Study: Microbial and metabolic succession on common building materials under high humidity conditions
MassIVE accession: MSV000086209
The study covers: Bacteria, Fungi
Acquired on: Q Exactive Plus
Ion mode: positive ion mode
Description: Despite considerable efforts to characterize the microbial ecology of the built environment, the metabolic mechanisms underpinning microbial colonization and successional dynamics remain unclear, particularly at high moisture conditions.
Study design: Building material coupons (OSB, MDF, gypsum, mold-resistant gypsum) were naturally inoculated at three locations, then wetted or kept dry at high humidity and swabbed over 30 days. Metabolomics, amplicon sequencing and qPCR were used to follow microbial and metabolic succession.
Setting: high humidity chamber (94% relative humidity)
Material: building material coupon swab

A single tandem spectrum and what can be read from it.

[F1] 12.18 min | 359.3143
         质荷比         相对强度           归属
    342.3049            8
    341.3036           44 C21H41O3+ (loss of H2O)
    285.2764           10
    151.1474            3    C11H19+
    137.1322            6    C10H17+
    123.1167           18     C9H15+
    111.1169           11     C8H15+
    109.1013           52     C8H13+
     97.1014           37     C7H13+
     96.0891            7
     95.0858          100     C7H11+
     89.0602            2
     85.1016           40     C6H13+
     83.0860           32     C6H11+
     81.0703           68      C6H9+
     79.0547            5
     71.0861           55     C5H11+
     69.0705           27      C5H9+
     67.0548           42      C5H7+
     57.0706           59      C4H9+
     57.0341            7     C3H5O+
     55.0550           10      C4H7+
Interpretation: C21H42O4, seen as [M+H]+: MG 18:0. The spectrum gives chain length, not branching or attachment site. Belongs to monoacylglycerol.
